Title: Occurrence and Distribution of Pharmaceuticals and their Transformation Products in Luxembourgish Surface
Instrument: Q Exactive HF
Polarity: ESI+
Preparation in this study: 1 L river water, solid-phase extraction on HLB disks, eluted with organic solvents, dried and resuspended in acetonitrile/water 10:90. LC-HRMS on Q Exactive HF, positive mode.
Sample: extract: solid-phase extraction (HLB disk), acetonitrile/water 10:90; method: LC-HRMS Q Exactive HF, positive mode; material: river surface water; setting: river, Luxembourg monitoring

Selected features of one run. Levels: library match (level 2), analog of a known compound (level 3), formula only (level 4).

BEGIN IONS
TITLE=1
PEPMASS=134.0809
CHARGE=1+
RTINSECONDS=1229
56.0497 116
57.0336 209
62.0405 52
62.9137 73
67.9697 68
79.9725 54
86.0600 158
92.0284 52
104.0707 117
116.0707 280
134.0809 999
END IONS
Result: No confident match or formula.

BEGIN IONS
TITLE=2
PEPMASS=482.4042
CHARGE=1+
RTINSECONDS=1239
57.0700 291 C4H9+
59.0493 31
71.0856 374 C5H11+
85.1012 257 C6H13+
89.0597 999
99.1170 39
103.0391 46 C4H7O3+
113.1326 35
133.0858 753
177.1121 152
195.1229 45 C8H19O5+
208.9297 33
239.1490 33
283.1743 114 C12H27O7+ (loss of C13H29N)
END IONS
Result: Ion C25H56NO7+, likely [M+NH4]+ of C25H52O7; structure open.
Structure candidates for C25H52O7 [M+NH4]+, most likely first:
- CCCCCCCCCCCCCOCCOCCOCCOCCOCCOCCO 0.30
- CC(C)CCCCCCCCCCOCCOCCOCCOCCOCCOCCO 0.11
- none of these 0.59

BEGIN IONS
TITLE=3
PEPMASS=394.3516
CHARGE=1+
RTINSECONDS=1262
57.0700 93 C4H9+
71.0855 108 C5H11+
85.1008 51 C6H13+
88.9232 42
89.0597 999
107.0701 51 C4H11O3+
133.0859 551
151.0963 83 C6H15O4+
177.1120 79
195.1227 610 C8H19O5+ (loss of C13H29N)
197.0028 45
201.1003 45
217.2186 37
228.8559 39
240.0271 95
255.2017 46
259.8838 38
277.0268 47
280.7742 41
312.3252 291 C20H42NO+ (loss of CH6O4)
END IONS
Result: Composition C21H48NO5+; not identified further. Likely class: Organooxygen compounds.

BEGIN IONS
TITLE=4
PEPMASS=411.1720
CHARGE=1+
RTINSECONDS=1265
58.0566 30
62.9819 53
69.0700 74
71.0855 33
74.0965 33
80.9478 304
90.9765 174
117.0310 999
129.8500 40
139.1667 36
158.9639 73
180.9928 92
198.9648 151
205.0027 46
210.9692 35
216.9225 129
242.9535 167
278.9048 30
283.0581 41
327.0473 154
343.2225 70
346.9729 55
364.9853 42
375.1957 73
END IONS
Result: Unknown.

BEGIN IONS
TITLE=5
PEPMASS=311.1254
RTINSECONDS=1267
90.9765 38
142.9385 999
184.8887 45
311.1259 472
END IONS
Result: Not annotated.

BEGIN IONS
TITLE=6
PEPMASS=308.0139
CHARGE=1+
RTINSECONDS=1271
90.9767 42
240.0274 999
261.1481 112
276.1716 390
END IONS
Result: No confident match or formula.

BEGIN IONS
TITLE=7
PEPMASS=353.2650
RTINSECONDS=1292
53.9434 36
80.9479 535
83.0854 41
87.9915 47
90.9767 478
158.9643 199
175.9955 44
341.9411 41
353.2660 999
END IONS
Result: Not annotated.

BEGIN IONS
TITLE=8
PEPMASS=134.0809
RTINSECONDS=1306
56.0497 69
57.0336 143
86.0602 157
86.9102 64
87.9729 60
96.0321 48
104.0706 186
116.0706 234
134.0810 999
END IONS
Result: Unknown.

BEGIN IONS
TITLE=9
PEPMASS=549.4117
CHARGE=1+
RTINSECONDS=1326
57.0701 284 C4H9+
67.0542 38
69.8834 33
71.0855 255 C5H11+
81.0698 183 C6H9+
85.1011 132 C6H13+
90.9765 55
95.0855 168 C7H11+
109.1012 48 C8H13+
127.1116 495 C8H15O+
137.1321 90 C10H17+
155.1429 679 C10H19O+
216.9222 43
219.2637 30
226.1846 33
239.0356 38
298.8406 32
355.2834 999
377.2656 445 C21H38NaO4+ (loss of C10H20O2)
383.3150 525
393.7119 33
397.4155 37
405.2969 185 C23H42NaO4+ (loss of C8H16O2)
435.0902 34
547.0092 37
549.4122 511 C31H58NaO6+ (precursor)
END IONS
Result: Ion C31H58NaO6+, likely [M+Na]+ of C31H58O6; structure open.

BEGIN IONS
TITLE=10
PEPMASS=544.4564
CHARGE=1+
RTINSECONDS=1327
57.0700 412 C4H9+
67.0543 67 C5H7+
71.0855 250 C5H11+
81.0699 216 C6H9+
85.1011 158 C6H13+
95.0855 195 C7H11+
109.1012 64 C8H13+
127.1117 476 C8H15O+
137.1322 98 C10H17+
155.1429 619 C10H19O+
240.0272 50
355.2835 999 C21H39O4+ (loss of C10H23NO2)
383.3148 415 C23H43O4+ (loss of C8H19NO2)
END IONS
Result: Ion C31H62NO6+, likely [M+NH4]+ of C31H58O6; structure open.

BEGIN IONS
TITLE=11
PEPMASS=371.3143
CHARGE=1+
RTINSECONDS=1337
57.0700 216 C4H9+ from *CCCC
71.0855 361 C5H11+
83.0490 35 C5H7O+
101.0597 446 C5H9O2+
111.0440 517 C6H7O2+
129.0545 999 C6H9O3+
143.0702 232
147.0650 829 C6H11O4+
161.0806 110
END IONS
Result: C22H42O4, seen as [M+H]+. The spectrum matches Di(2-ethylhexyl) adipate, CCCCC(CC)COC(=O)CCCCC(=O)OCC(CC)CCCC (MSI level 2).

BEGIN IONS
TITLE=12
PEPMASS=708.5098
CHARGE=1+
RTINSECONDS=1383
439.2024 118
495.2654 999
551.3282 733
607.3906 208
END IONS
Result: Unknown.

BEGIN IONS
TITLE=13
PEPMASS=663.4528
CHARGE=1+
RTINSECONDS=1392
57.0700 43
383.1398 37 C22H24O4P+
439.2027 297 C26H32O4P+
495.2654 999 C30H40O4P+ (loss of C12H24)
551.3284 230 C34H48O4P+ (loss of C8H16)
END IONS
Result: C42H63O4P, seen as [M+H]+. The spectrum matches Tris(2,4-di-tert-butylphenyl)phosphate, CC(C)(C)c1ccc(OP(=O)(Oc2ccc(C(C)(C)C)cc2C(C)(C)C)Oc2ccc(C(C)(C)C)cc2C(C)(C)C)c(C(C)(C)C)c1 (MSI level 2).

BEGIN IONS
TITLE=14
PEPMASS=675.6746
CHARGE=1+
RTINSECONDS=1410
57.0700 310 C4H9+
69.0699 405 C5H9+
71.0856 274 C5H11+
81.0699 323 C6H9+
83.0855 635 C6H11+
85.1012 193 C6H13+
95.0856 411 C7H11+
97.0648 150 C6H9O+
97.1012 729 C7H13+
100.0756 165 C5H10NO+
109.1012 314 C8H13+
111.0807 157 C7H11O+
111.1169 435 C8H15+
114.0914 279 C6H12NO+
121.1012 218 C9H13+
123.1169 240 C9H15+
125.0959 127 C8H13O+
125.1324 185 C9H17+
128.1070 205 C7H14NO+
135.1168 330 C10H15+
137.1326 142 C10H17+
142.1224 147 C8H16NO+
149.1324 311 C11H17+
163.1479 203 C12H19+
177.1635 144 C13H21+
303.3041 538 C22H39+
321.3145 582 C22H41O+
338.3412 999 C22H44NO+
END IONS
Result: Composition C44H87N2O2+; not identified further. Likely class: Fatty Acyls.

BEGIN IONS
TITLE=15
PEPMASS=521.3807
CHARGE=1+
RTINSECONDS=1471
57.0700 448 C4H9+
67.0543 39
71.0855 109 C5H11+
81.0699 93 C6H9+
85.1011 63 C6H13+
95.0855 90 C7H11+
109.1012 109 C8H13+
127.1117 875 C8H15O+
137.1323 35
155.1430 360 C10H19O+
327.2524 575
349.2343 242 C19H34NaO4+ (loss of C10H20O2)
355.2835 999
377.2655 395 C21H38NaO4+ (loss of C8H16O2)
521.3809 526 C29H54NaO6+ (precursor)
END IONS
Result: Ion C29H54NaO6+, likely [M+Na]+ of C29H54O6; structure open.

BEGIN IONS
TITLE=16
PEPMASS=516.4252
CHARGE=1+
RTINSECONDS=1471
57.0700 580 C4H9+
67.0543 57 C5H7+
71.0855 119 C5H11+
81.0699 97 C6H9+
85.1011 76 C6H13+
95.0855 98 C7H11+
109.1012 131 C8H13+
127.1116 999 C8H15O+
137.1324 48 C10H17+
155.1429 350 C10H19O+
327.2523 542 C19H35O4+ (loss of C10H23NO2)
355.2835 910 C21H39O4+ (loss of C8H19NO2)
END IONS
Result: Ion C29H58NO6+, likely [M+NH4]+ of C29H54O6; structure open.

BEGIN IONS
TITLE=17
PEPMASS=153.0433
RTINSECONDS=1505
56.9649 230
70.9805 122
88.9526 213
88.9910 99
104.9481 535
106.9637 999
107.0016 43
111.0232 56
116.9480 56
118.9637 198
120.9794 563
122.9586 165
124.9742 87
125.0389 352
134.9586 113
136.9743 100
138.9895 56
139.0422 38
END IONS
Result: No annotation.

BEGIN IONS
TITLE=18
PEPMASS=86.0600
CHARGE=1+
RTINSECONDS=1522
56.0496 25 C3H6N+ (loss of CH2O)
57.0574 6
58.0289 5 C2H4NO+ (loss of C2H4)
58.0653 118 C3H8N+ (loss of CO)
68.0495 35 C4H6N+ (loss of H2O)
69.0335 29 C4H5O+ (loss of NH3)
69.0700 6
86.0600 999 C4H8NO+ (precursor)
END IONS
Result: Composition C4H8NO+; not identified further.

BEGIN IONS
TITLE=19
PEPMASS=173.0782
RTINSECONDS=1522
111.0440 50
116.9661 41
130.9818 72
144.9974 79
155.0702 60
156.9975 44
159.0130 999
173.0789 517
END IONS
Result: Unassigned.

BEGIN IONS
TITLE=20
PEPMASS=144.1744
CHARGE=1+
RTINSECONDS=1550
51.9271 5
52.9734 6
54.9043 5
60.0445 6
60.0809 20 C3H10N+ (loss of C6H12)
84.0443 20
84.0809 9
84.9599 7
88.0759 12
90.1135 6
100.1119 8 C6H14N+ (loss of C3H8)
102.1277 116 C6H16N+ (loss of C3H6)
112.0756 7
114.0548 26
118.9543 12
119.9623 7
144.1746 999 C9H22N+ (precursor)
END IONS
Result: Ion C9H22N+, likely [M+H]+ of C9H21N; structure open. Likely class: Organonitrogen compounds.
Structure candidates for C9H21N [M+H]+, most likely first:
- Tripropylamine, CCCN(CCC)CCC 0.58
- none of these 0.42

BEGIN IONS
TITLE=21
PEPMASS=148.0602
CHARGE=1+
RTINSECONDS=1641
50.0602 10
56.0496 179 C3H6N+ (loss of C2H4O4)
57.0337 60 C3H5O+ (loss of C2H5NO3)
58.0289 54 C2H4NO+ (loss of C3H6O3)
58.0653 63 C3H8N+ (loss of C2H2O4)
68.0495 30 C4H6N+ (loss of CH4O4)
69.0336 29 C4H5O+ (loss of CH5NO3)
74.0599 22 C3H8NO+ (loss of C2H2O3)
82.0286 18 C4H4NO+ (loss of CH6O3)
86.0599 71 C4H8NO+ (loss of CH2O3)
87.0440 13 C4H7O2+ (loss of CH3NO2)
100.0393 28 C4H6NO2+ (loss of CH4O2)
104.0706 46 C4H10NO2+ (loss of CO2)
130.0497 36 C5H8NO3+ (loss of H2O)
146.1477 11
148.0603 999 C5H10NO4+ (precursor)
END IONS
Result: Ion C5H10NO4+, likely [M+H]+ of C5H9NO4; structure open.
Structure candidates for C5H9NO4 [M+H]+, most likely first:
- 4,4-bis(hydroxymethyl)-1,3-oxazolidin-2-one, O=C1NC(CO)(CO)CO1 0.06
- 5-[(1R)-1,2-dihydroxyethyl]-1,3-oxazolidin-2-one, O=C1NCC(C(O)CO)O1 0.04
- 4,5-bis(hydroxymethyl)-1,3-oxazolidin-2-one, O=C1NC(CO)C(CO)O1 0.04
- 5,5-bis(hydroxymethyl)-1,3-oxazolidin-2-one, O=C1NCC(CO)(CO)O1 0.03
- none of these 0.83

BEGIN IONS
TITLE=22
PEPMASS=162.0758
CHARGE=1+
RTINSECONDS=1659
56.0496 55 C3H6N+ (loss of C3H6O4)
57.0336 74 C3H5O+ (loss of C3H7NO3)
60.0445 27
72.0442 35 C3H6NO+ (loss of C3H6O3)
83.9295 25
84.0442 24
86.0600 101 C4H8NO+ (loss of C2H4O3)
88.0391 68 C3H6NO2+ (loss of C3H6O2)
96.0442 34 C5H6NO+ (loss of CH6O3)
98.0600 24
102.0549 38 C4H8NO2+ (loss of C2H4O2)
103.9393 31
104.0705 49 C4H10NO2+ (loss of C2H2O2)
114.0551 103 C5H8NO2+ (loss of CH4O2)
116.0704 129 C5H10NO2+ (loss of CH2O2)
118.9430 28
119.9508 44
120.0889 29
121.9499 43
133.0646 43
133.9588 25
134.0683 162
134.0810 737 C5H12NO3+ (loss of CO)
144.0654 379 C6H10NO3+ (loss of H2O)
162.0759 999 C6H12NO4+ (precursor)
END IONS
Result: Ion C6H12NO4+, likely [M+H]+ of C6H11NO4; structure open.
